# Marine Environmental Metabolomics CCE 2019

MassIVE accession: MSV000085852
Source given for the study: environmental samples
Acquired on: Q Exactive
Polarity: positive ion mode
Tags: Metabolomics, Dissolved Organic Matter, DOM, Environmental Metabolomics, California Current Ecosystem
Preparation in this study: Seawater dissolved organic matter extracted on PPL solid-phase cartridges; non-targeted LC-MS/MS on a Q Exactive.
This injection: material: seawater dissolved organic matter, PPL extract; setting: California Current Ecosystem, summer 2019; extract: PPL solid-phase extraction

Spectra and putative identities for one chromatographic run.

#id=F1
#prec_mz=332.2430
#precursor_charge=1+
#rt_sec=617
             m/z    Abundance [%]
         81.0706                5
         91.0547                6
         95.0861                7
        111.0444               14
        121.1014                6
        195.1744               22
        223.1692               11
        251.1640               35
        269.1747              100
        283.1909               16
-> Likely formula C17H30O5 ([M+NH4]+, ion C17H34NO5+).
Annotated peaks: 81.0706 C6H9+; 91.0547 C7H7+; 95.0861 C7H11+; 111.0444 C6H7O2+; 195.1744 C13H23O+; 223.1692 C14H23O2+; 269.1747 C15H25O4+ (C2H9NO lost); 283.1909 C16H27O4+ (CH7NO lost)

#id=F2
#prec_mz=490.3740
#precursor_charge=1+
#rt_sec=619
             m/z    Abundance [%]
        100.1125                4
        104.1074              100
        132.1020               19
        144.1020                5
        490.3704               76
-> No annotation.

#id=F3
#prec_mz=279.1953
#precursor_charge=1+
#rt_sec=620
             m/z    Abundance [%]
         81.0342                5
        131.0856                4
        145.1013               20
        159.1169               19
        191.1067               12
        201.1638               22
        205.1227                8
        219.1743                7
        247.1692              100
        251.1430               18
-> The ion is C17H27O3+.
Annotated peaks: 81.0342 C5H5O+; 131.0856 C10H11+; 159.1169 C12H15+; 191.1067 C12H15O2+ (C5H12O lost); 201.1638 C15H21+ (C2H6O3 lost); 205.1227 C13H17O2+ (C4H10O lost); 219.1743 C15H23O+ (C2H4O2 lost); 247.1692 C16H23O2+ (CH4O lost)

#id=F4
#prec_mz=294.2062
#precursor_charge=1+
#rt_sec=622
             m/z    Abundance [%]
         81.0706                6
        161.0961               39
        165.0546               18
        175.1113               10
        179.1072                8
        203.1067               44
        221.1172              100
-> The ion is C17H28NO3+.
Annotated peaks: 81.0706 C6H9+; 161.0961 C11H13O+; 165.0546 C9H9O3+; 179.1072 C11H15O2+; 221.1172 C13H17O3+ (C4H11N lost)

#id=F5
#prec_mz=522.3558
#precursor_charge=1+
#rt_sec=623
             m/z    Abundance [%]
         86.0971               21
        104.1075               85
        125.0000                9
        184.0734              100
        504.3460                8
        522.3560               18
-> Level 3: LPC 18:1 | C26H52NO7P | [M+H]+.
Annotated peaks: 86.0971 C5H12N+; 104.1075 C5H14NO+; 125.0000 C2H6O4P+; 184.0734 C5H15NO4P+; 504.3460 C26H51NO6P+ (H2O lost); 522.3560 C26H53NO7P+ precursor

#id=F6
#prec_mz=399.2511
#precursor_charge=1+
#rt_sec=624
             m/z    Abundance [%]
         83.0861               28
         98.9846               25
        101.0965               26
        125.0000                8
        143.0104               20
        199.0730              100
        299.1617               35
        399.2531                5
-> [M+H]+ of Tri(butoxyethyl)phosphate (C18H39O7P); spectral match. CCCCOCCOP(=O)(OCCOCCCC)OCCOCCCC. Compound class: Organic acids and derivatives > Organic phosphoric acids and derivatives.
Annotated peaks: 83.0861 C6H11+; 98.9846 H4O4P+; 101.0965 C6H13O+ (piece *CCOCCCC); 125.0000 C2H6O4P+; 143.0104 C2H8O5P+; 199.0730 C6H16O5P+; 399.2531 C18H40O7P+ precursor

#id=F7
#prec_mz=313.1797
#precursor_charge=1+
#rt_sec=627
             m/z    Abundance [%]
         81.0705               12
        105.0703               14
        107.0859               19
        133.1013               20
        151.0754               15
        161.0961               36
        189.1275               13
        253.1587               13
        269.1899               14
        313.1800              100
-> The ion is C20H25O3+.
Annotated peaks: 81.0705 C6H9+; 105.0703 C8H9+; 107.0859 C8H11+; 151.0754 C9H11O2+; 161.0961 C11H13O+; 189.1275 C13H17O+; 253.1587 C18H21O+ (C2H4O2 lost); 313.1800 C20H25O3+ precursor

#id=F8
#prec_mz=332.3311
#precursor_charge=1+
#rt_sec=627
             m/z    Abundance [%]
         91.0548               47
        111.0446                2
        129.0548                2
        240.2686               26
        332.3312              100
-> Benzyl-dimethyl-tetradecylammonium, CCCCCCCCCCCCCC[N+](C)(C)Cc1ccccc1 or a close isomer (C23H42N, [M]+). Class: Benzene and substituted derivatives.
Annotated peaks: 91.0548 C7H7+; 240.2686 C16H34N+ (C7H8 lost); 332.3312 C23H42N+ precursor
Possible structures for C23H42N [M]+ (probability): 0.95 Benzyl-dimethyl-tetradecylammonium, CCCCCCCCCCCCCC[N+](C)(C)Cc1ccccc1; 0.05 something else

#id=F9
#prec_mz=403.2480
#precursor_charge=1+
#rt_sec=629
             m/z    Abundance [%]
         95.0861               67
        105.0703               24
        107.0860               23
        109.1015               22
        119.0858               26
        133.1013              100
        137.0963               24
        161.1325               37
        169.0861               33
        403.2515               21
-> The ion is C24H35O5+.
Annotated peaks: 95.0861 C7H11+; 105.0703 C8H9+; 107.0860 C8H11+; 109.1015 C8H13+; 119.0858 C9H11+; 137.0963 C9H13O+; 161.1325 C12H17+; 169.0861 C9H13O3+; 403.2515 C24H35O5+ precursor

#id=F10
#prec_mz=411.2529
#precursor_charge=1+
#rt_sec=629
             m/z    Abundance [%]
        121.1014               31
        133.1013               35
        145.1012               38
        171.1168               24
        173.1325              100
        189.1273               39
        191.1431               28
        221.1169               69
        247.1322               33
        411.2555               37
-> The ion is C26H35O4+.
Annotated peaks: 171.1168 C13H15+; 173.1325 C13H17+; 189.1273 C13H17O+; 191.1431 C13H19O+; 411.2555 C26H35O4+ precursor

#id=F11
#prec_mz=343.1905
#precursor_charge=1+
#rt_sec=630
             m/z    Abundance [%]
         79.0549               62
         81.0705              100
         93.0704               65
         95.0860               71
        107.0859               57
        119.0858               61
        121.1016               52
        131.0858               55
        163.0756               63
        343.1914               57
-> The ion is C21H27O4+.
Annotated peaks: 79.0549 C6H7+; 81.0705 C6H9+; 93.0704 C7H9+; 95.0860 C7H11+; 107.0859 C8H11+; 119.0858 C9H11+; 131.0858 C10H11+; 163.0756 C10H11O2+; 343.1914 C21H27O4+ precursor
Possible structures (probability): 0.15 COC(=O)C(C)=CC=CC(C)=CC=CC=C(C)C=CC=C(C)C(=O)O as [M+H]+; 0.03 15-Methoxymkapwanin, COC1C=C(CCC2(C)C(C)CCC34COC(=O)C3=CCCC42)C(=O)O1 as [M+H-H2O]+; 0.82 something else

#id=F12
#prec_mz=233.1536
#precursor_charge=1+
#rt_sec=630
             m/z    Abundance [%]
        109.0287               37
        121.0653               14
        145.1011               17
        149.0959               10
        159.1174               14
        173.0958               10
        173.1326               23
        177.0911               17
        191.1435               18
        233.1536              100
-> The ion is C15H21O2+.
Annotated peaks: 109.0287 C6H5O2+; 121.0653 C8H9O+; 149.0959 C10H13O+ (C5H8O lost); 159.1174 C12H15+ (C3H6O2 lost); 173.0958 C12H13O+ (C3H8O lost); 173.1326 C13H17+ (C2H4O2 lost); 177.0911 C11H13O2+ (C4H8 lost); 191.1435 C13H19O+ (C2H2O lost); 233.1536 C15H21O2+ precursor

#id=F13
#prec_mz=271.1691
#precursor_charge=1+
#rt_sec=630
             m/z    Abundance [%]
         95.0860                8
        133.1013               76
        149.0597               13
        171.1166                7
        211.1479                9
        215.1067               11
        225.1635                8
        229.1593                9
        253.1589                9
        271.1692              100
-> The ion is C18H23O2+.
Annotated peaks: 95.0860 C7H11+; 149.0597 C9H9O2+; 171.1166 C13H15+; 215.1067 C14H15O2+ (C4H8 lost); 229.1593 C16H21O+ (C2H2O lost); 253.1589 C18H21O+ (H2O lost); 271.1692 C18H23O2+ precursor

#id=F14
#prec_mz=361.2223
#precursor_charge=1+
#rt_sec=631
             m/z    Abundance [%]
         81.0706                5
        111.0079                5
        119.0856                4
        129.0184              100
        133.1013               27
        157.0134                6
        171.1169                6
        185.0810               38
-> Tributyl citrate, CCCCOC(=O)CC(O)(CC(=O)OCCCC)C(=O)OCCCC or a close isomer (C18H32O7, [M+H]+).
Annotated peaks: 81.0706 C6H9+; 111.0079 C5H3O3+; 119.0856 C9H11+; 129.0184 C5H5O4+; 157.0134 C6H5O5+; 171.1169 C13H15+; 185.0810 C9H13O4+
Possible structures for C18H32O7 [M+H]+ (probability): 0.28 Tributyl citrate, CCCCOC(=O)CC(O)(CC(=O)OCCCC)C(=O)OCCCC; 0.04 tris(2-methylpropyl) 2-hydroxypropane-1,2,3-tricarboxylate, CC(C)COC(=O)CC(O)(CC(=O)OCC(C)C)C(=O)OCC(C)C; 0.68 something else

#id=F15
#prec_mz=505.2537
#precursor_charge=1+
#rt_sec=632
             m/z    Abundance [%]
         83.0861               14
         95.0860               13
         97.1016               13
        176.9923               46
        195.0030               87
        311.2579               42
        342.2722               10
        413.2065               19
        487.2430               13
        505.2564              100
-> Lipid LPG 16:1 (C22H43O9P, [M+Na]+); chains and positions are not fixed.
Annotated peaks: 83.0861 C6H11+; 95.0860 C7H11+; 97.1016 C7H13+; 176.9923 C3H7NaO5P+; 195.0030 C3H9NaO6P+; 311.2579 C17H36NaO3+; 413.2065 C19H35NaO6P+ (C3H8O3 lost); 505.2564 C22H43NaO9P+ precursor

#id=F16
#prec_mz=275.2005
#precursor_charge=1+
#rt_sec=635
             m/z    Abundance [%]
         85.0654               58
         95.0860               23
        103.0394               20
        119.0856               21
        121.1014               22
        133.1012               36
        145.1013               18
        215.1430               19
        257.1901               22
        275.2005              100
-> The ion is C18H27O2+.
Annotated peaks: 85.0654 C5H9O+; 95.0860 C7H11+; 119.0856 C9H11+; 215.1430 C15H19O+ (C3H8O lost); 257.1901 C18H25O+ (H2O lost); 275.2005 C18H27O2+ precursor

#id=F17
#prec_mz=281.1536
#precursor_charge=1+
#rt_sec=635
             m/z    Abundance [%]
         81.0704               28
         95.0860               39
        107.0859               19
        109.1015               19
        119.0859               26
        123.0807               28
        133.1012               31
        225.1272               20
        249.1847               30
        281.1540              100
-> The ion is C19H21O2+.
Annotated peaks: 81.0704 C6H9+; 95.0860 C7H11+; 107.0859 C8H11+; 109.1015 C8H13+; 119.0859 C9H11+; 123.0807 C8H11O+; 225.1272 C16H17O+ (C3H4O lost); 281.1540 C19H21O2+ precursor

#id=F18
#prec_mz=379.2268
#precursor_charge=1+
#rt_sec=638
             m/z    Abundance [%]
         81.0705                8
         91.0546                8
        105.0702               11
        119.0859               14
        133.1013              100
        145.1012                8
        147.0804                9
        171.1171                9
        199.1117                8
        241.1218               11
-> The ion is C25H31O3+.
Annotated peaks: 81.0705 C6H9+; 91.0546 C7H7+; 105.0702 C8H9+; 119.0859 C9H11+; 147.0804 C10H11O+; 171.1171 C13H15+; 199.1117 C14H15O+

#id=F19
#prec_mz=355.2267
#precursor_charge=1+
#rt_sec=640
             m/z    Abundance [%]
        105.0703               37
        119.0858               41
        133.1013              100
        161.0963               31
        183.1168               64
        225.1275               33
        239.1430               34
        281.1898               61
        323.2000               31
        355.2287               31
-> The ion is C23H31O3+.
Annotated peaks: 105.0703 C8H9+; 119.0858 C9H11+; 161.0963 C11H13O+; 183.1168 C14H15+; 225.1275 C16H17O+; 239.1430 C17H19O+; 355.2287 C23H31O3+ precursor

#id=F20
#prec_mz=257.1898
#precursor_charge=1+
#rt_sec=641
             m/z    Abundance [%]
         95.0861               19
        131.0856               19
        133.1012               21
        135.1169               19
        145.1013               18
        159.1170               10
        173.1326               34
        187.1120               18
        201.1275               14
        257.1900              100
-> The ion is C18H25O+.
Annotated peaks: 95.0861 C7H11+; 131.0856 C10H11+; 135.1169 C10H15+; 159.1170 C12H15+ (C6H10O lost); 173.1326 C13H17+ (C5H8O lost); 187.1120 C13H15O+ (C5H10 lost); 201.1275 C14H17O+ (C4H8 lost); 257.1900 C18H25O+ precursor
